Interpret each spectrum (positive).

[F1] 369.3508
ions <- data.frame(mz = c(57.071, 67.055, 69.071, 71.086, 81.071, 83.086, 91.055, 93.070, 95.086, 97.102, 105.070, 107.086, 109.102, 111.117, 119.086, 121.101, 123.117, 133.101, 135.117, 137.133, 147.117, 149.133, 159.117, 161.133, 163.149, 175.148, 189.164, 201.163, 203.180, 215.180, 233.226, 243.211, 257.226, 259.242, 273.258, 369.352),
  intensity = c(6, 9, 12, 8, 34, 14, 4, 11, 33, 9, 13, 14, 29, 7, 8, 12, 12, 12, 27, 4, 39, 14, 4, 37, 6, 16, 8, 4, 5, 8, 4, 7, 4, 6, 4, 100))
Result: The ion is C27H45+. Class: Steroids and steroid derivatives. May be an in-source fragment. (p = 1.00). Retention time: 721 s.

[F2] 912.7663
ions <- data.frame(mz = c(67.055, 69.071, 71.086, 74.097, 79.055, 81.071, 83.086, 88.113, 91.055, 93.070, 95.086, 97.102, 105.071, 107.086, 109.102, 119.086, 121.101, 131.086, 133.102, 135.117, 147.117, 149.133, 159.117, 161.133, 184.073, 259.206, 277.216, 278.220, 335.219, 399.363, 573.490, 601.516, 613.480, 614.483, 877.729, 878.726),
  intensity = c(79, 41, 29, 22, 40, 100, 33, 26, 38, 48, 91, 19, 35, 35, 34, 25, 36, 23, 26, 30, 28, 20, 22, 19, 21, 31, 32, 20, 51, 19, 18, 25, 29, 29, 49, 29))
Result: The ion is C57H102NO7+. Class: Glycerolipids. (p = 0.93). Retention time: 696 s.

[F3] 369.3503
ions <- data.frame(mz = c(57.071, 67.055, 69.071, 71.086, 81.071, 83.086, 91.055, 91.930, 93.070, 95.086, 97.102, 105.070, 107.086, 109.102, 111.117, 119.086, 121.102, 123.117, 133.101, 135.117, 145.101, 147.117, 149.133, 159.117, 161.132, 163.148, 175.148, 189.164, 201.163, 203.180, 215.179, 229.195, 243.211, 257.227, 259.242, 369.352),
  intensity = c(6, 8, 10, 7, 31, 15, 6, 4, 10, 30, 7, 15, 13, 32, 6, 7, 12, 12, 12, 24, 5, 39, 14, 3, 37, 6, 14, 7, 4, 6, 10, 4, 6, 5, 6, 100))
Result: The ion is C27H45+. Class: Steroids and steroid derivatives. May be an in-source fragment. (p = 1.00). Retention time: 712 s.

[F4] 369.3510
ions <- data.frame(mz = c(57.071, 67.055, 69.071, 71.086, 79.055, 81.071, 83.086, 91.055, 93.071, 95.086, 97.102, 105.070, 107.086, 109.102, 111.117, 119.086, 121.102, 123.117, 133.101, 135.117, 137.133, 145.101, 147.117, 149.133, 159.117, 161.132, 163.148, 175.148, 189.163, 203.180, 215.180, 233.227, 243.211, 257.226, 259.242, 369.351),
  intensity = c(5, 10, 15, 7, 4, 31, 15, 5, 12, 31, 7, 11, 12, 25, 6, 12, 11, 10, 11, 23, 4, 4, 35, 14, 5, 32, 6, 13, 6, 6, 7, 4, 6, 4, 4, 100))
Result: The ion is C27H45+. Class: Steroids and steroid derivatives. May be an in-source fragment. (p = 1.00). Retention time: 731 s.

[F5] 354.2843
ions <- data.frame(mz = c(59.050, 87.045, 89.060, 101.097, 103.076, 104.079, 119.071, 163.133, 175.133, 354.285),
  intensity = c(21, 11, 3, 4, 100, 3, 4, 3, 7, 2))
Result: Ion C17H40NO6+, likely [M+NH4]+ of C17H36O6; structure open. Class: Organooxygen compounds. (p = 0.95). Retention time: 718 s.
Candidates for C17H36O6 [M+NH4]+, with the chance of each: CCCCOCCOCCOCOCCOCCOCCCC 42%; something else 58%

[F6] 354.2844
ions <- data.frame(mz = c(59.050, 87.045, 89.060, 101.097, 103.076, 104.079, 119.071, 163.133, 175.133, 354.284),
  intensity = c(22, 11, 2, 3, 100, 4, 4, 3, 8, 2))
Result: Ion C17H40NO6+, likely [M+NH4]+ of C17H36O6; structure open. Class: Organooxygen compounds. (p = 0.95). Retention time: 708 s.
Candidates for C17H36O6 [M+NH4]+, with the chance of each: CCCCOCCOCCOCOCCOCCOCCCC 42%; something else 58%

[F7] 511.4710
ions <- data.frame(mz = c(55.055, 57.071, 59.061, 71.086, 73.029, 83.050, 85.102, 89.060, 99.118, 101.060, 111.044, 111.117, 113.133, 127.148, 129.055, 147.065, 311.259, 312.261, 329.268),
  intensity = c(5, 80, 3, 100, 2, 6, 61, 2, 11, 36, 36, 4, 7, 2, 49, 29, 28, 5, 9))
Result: The ion is C32H63O4+. Class: Fatty Acyls. (p = 0.99). Retention time: 714 s.

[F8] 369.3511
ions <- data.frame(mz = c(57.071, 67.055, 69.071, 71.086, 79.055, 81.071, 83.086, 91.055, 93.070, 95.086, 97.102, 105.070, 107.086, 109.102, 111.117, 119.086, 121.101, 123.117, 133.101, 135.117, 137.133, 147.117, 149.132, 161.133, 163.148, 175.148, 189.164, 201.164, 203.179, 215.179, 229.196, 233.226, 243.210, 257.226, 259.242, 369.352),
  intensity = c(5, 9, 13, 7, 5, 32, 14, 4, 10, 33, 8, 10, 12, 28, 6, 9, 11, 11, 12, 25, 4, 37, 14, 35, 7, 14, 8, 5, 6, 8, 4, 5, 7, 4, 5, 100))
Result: The ion is C27H45+. Class: Steroids and steroid derivatives. May be an in-source fragment. (p = 1.00). Retention time: 702 s.

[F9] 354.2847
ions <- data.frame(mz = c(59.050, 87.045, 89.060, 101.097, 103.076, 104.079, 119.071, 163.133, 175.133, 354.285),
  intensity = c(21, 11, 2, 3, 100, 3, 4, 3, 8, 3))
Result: Ion C17H40NO6+, likely [M+NH4]+ of C17H36O6; structure open. Class: Organooxygen compounds. (p = 0.95). Retention time: 699 s.
Candidates for C17H36O6 [M+NH4]+, with the chance of each: CCCCOCCOCCOCOCCOCCOCCCC 42%; something else 58%

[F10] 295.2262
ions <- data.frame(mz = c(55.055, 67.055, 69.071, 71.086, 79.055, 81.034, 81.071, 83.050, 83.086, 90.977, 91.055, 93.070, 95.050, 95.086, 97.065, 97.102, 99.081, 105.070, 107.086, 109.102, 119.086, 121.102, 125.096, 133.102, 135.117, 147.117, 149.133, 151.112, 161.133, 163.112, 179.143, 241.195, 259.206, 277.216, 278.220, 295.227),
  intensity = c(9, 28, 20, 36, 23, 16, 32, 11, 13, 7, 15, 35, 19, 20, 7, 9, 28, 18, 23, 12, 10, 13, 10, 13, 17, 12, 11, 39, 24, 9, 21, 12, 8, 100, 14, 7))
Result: The ion is C18H31O3+. Class: Fatty Acyls. (p = 1.00). Retention time: 720 s.

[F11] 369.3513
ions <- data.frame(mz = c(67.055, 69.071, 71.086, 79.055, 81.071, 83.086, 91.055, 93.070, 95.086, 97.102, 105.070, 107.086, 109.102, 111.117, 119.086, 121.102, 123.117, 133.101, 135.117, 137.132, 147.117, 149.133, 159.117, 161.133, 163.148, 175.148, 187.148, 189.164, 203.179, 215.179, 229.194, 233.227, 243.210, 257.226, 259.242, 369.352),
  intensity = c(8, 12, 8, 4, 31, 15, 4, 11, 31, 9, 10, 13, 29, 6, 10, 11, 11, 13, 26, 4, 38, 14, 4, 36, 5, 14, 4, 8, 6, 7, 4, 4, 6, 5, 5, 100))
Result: The ion is C27H45+. Class: Steroids and steroid derivatives. May be an in-source fragment. (p = 1.00). Retention time: 694 s.

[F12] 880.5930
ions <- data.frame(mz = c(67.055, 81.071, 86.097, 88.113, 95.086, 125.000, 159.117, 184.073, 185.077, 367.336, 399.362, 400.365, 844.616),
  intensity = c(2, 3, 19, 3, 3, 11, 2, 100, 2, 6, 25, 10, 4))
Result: Not annotated. Retention time: 693 s.

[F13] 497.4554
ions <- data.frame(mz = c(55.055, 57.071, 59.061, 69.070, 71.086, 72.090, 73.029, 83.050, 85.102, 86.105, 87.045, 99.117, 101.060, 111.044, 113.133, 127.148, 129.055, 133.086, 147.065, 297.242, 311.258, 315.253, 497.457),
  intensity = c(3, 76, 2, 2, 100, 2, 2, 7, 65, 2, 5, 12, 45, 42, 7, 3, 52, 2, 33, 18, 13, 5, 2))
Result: The ion is C31H61O4+. Class: Fatty Acyls. (p = 0.99). Retention time: 714 s.

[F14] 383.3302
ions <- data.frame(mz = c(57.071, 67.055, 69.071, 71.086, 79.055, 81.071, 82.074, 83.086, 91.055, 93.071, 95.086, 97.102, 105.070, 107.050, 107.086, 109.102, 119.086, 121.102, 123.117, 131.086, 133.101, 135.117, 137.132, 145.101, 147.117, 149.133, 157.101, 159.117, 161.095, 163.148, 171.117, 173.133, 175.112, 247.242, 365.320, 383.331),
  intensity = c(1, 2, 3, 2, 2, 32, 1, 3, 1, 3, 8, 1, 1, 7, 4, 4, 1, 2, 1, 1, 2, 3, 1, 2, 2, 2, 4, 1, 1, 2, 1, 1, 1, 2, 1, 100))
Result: The ion is C27H43O+. Class: Steroids and steroid derivatives. (p = 1.00). Retention time: 698 s.

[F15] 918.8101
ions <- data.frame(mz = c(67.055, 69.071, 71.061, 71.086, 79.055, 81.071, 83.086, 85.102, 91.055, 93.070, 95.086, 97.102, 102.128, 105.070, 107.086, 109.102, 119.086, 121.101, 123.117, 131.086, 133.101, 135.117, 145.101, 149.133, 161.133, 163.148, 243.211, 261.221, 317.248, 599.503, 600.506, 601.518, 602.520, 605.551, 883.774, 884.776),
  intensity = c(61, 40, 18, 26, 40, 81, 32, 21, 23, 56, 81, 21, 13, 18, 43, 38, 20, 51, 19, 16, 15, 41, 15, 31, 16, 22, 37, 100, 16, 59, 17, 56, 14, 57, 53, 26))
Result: The ion is C57H108NO7+. Class: Glycerolipids. (p = 0.96). Retention time: 731 s.

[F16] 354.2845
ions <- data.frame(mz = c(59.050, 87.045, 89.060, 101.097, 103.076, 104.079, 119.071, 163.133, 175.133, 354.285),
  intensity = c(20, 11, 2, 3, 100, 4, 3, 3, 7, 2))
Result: Ion C17H40NO6+, likely [M+NH4]+ of C17H36O6; structure open. Class: Organooxygen compounds. (p = 0.95). Retention time: 726 s.
Candidates for C17H36O6 [M+NH4]+, with the chance of each: CCCCOCCOCCOCOCCOCCOCCCC 42%; something else 58%

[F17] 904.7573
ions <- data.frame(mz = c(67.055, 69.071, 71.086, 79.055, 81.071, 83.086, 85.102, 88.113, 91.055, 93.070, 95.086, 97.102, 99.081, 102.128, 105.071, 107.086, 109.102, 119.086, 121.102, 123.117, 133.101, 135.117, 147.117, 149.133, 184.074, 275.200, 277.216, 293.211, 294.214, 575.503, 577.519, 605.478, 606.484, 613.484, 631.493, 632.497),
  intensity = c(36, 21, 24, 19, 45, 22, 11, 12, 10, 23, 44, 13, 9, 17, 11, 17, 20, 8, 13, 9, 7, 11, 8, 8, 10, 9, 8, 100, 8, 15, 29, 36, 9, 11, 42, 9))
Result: Ion C55H102NO8+, likely [M+NH4]+ of C55H98O8; structure open. Class: Glycerolipids. (p = 0.93). Retention time: 697 s.

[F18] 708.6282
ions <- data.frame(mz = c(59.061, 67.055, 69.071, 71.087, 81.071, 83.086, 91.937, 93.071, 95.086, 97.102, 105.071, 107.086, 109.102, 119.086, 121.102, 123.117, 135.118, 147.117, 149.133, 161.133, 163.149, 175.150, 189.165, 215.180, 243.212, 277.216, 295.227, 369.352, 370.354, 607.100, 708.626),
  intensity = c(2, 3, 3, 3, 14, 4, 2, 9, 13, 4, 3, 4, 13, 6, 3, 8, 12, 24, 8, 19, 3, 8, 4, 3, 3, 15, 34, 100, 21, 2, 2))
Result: Ion C47H82NO3+, likely [M+NH4]+ of C47H78O3; structure open. Class: Steroids and steroid derivatives. (p = 0.97). Retention time: 714 s.

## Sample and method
Sample origin: Homo sapiens
Study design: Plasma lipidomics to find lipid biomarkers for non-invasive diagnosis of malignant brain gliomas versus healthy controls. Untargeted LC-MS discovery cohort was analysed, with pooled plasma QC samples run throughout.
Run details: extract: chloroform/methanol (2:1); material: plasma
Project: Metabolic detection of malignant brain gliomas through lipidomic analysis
